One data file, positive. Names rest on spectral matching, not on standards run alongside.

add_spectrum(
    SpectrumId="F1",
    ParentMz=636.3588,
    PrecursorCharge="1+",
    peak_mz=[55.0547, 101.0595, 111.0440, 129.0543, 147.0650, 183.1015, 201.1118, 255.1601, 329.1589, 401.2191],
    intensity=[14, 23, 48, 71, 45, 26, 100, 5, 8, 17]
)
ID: Likely formula C30H50O13 ([M+NH4]+, ion C30H54NO13+). tR 5.3 min.
Chance of each structure for C30H50O13 [M+NH4]+: 0.19 O=C(O)CCCCC(=O)OCCCCOC(=O)CCCCC(=O)OCCCCOC(=O)CCCCC(=O)OCCCCO (in silico); 0.81 something else
Fragment ions: 329.1589 = C16H25O7+; 201.1118 = C10H17O4+; 183.1015 = C10H15O3+; 147.0650 = C6H11O4+; 129.0543 = C6H9O3+; 111.0440 = C6H7O2+; 101.0595 = C5H9O2+; 55.0547 = C4H7+

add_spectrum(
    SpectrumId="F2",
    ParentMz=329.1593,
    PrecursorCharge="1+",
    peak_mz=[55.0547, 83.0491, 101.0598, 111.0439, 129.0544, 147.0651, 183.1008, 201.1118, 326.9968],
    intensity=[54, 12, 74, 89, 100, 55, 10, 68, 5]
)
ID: The ion is C16H25O7+. tR 3.9 min.
Chance of each structure for C16H26O8 [M+H-H2O]+: 0.31 6-[4-(5-carboxypentanoyloxy)butoxy]-6-oxohexanoic acid, O=C(O)CCCCC(=O)OCCCCOC(=O)CCCCC(=O)O; 0.12 6-[3-(5-carboxypentanoyloxy)butoxy]-6-oxohexanoic acid, CC(CCOC(=O)CCCCC(=O)O)OC(=O)CCCCC(=O)O; 0.12 CC(COC(=O)CCCCC(=O)O)COC(=O)CCCCC(=O)O; 0.45 something else
Fragment ions: 201.1118 = C10H17O4+; 183.1008 = C10H15O3+; 147.0651 = C6H11O4+; 129.0544 = C6H9O3+; 111.0439 = C6H7O2+; 101.0598 = C5H9O2+; 83.0491 = C5H7O+; 55.0547 = C4H7+

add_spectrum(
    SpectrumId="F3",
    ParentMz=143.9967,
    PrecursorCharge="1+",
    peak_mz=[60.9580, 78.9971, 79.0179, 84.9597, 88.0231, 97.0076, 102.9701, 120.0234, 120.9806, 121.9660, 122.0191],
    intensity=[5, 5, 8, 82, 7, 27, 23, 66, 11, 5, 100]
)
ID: Unknown. tR 3.2 min.

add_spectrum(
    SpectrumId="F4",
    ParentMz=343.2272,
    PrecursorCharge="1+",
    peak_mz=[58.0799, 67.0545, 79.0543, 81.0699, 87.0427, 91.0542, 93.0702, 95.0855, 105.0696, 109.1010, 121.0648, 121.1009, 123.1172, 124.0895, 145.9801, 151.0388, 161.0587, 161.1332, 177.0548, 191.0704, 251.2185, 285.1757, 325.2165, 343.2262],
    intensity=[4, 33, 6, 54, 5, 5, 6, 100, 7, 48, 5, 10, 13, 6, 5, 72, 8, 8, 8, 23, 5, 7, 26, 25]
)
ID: The ion is C22H31O3+. tR 6.1 min.
Fragment ions: 343.2262 = C22H31O3+ (precursor); 325.2165 = C22H29O2+ loss of H2O; 191.0704 = C11H11O3+; 177.0548 = C10H9O3+; 161.1332 = C12H17+; 161.0587 = C10H9O2+; 151.0388 = C8H7O3+; 123.1172 = C9H15+; 121.1009 = C9H13+; 121.0648 = C8H9O+; 109.1010 = C8H13+; 105.0696 = C8H9+; 95.0855 = C7H11+; 93.0702 = C7H9+; 91.0542 = C7H7+; 81.0699 = C6H9+; 79.0543 = C6H7+; 67.0545 = C5H7+

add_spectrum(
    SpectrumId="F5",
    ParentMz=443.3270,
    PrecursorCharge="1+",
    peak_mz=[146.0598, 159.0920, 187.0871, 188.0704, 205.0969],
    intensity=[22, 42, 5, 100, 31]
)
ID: C27H42N2O3, seen as [M+H]+. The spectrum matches C16:0 N-Acyl Tryptophan, CCCCCCCCCCCCCCCC(=O)NC(Cc1c[nH]c2ccccc12)C(=O)O (MSI level 2). The spectrum does not place double bonds or branches. Class: Organic acids and derivatives > Carboxylic acids and derivatives. tR 7.9 min.
Fragment ions: 205.0969 = C11H13N2O2+; 188.0704 = C11H10NO2+; 187.0871 = C11H11N2O+; 159.0920 = C10H11N2+; 146.0598 = C9H8NO+

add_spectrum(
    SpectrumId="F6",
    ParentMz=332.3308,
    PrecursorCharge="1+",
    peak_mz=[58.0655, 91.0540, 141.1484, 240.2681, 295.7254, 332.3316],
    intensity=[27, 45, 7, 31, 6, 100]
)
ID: The ion is C23H42N+. Likely class: Benzene and substituted derivatives. tR 7.0 min.
Fragment ions: 332.3316 = C23H42N+ (precursor); 240.2681 = C16H34N+ loss of C7H8; 91.0540 = C7H7+; 58.0655 = C3H8N+

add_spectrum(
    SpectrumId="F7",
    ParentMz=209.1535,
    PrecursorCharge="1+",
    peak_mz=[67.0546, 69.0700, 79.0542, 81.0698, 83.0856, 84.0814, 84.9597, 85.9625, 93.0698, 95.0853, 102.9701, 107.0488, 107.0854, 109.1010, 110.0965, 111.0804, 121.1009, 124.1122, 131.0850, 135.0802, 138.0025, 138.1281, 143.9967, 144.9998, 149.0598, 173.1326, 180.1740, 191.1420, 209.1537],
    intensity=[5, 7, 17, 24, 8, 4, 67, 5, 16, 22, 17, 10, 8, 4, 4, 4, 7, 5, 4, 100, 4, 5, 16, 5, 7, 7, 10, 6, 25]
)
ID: The ion is C13H21O2+. tR 4.3 min.
Chance of each structure for C13H20O2 [M+H]+: 0.08 CC1CC=C2C(C)(C)CC(=O)CC2(C)O1; 0.05 CC1(C)OC1CCC1=CCCC(C=O)C1; 0.87 something else
Fragment ions: 209.1537 = C13H21O2+ (precursor); 191.1420 = C13H19O+ loss of H2O; 173.1326 = C13H17+ loss of 2 H2O; 135.0802 = C9H11O+ loss of C4H10O; 131.0850 = C10H11+ loss of C3H10O2; 121.1009 = C9H13+ loss of C4H8O2; 111.0804 = C7H11O+ loss of C6H10O; 109.1010 = C8H13+; 107.0854 = C8H11+; 107.0488 = C7H7O+; 95.0853 = C7H11+; 93.0698 = C7H9+; 83.0856 = C6H11+; 81.0698 = C6H9+; 79.0542 = C6H7+; 69.0700 = C5H9+; 67.0546 = C5H7+

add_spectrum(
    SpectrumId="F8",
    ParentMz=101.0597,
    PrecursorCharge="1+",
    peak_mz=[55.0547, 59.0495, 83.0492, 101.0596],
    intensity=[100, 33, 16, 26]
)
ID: The ion is C5H9O2+. Likely class: Lactones. Possibly formed in the source. tR 2.7 min.
Fragment ions: 101.0596 = C5H9O2+ (precursor); 83.0492 = C5H7O+ loss of H2O; 59.0495 = C3H7O+ loss of C2H2O; 55.0547 = C4H7+ loss of CH2O2

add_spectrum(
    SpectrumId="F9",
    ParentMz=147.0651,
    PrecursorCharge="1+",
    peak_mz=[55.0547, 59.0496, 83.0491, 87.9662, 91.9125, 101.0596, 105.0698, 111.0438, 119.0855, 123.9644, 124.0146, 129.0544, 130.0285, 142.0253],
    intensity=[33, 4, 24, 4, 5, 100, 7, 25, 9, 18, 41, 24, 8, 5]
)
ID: The ion is C6H11O4+. Possibly formed in the source. tR 3.9 min.
Fragment ions: 129.0544 = C6H9O3+ loss of H2O; 111.0438 = C6H7O2+ loss of 2 H2O; 101.0596 = C5H9O2+ loss of CH2O2; 83.0491 = C5H7O+ loss of CH2O2 + H2O; 59.0496 = C3H7O+ loss of C3H4O3; 55.0547 = C4H7+ loss of C2H4O4

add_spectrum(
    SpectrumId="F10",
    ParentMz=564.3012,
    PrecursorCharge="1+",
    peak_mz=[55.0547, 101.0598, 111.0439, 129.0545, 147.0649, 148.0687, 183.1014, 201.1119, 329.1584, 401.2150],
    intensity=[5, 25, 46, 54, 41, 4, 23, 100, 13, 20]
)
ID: Likely formula C26H42O12 ([M+NH4]+, ion C26H46NO12+). Likely class: Carboxylic acids and derivatives. tR 5.0 min.
Chance of each structure for C26H42O12 [M+NH4]+: 0.18 O=C(O)CCCCC(=O)OCCCCOC(=O)CCCCC(=O)OCCCCOC(=O)CCCCC(=O)O (in silico); 0.82 something else
Fragment ions: 329.1584 = C16H25O7+; 201.1119 = C10H17O4+; 183.1014 = C10H15O3+; 147.0649 = C6H11O4+; 129.0545 = C6H9O3+; 111.0439 = C6H7O2+; 101.0598 = C5H9O2+; 55.0547 = C4H7+

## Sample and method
Species: Homo sapiens
Acquired on: Q Exactive
This injection: material: blood plasma; extract: methanol-water (4:1); method: C18 positive mode Q Exactive; clinical group: sleep deprivation; time: Visit2; sampling clock time: 17:20
Project: ONR Primary - Human-Plasma
Keywords: GNPS, metabolomics, sleep, humans
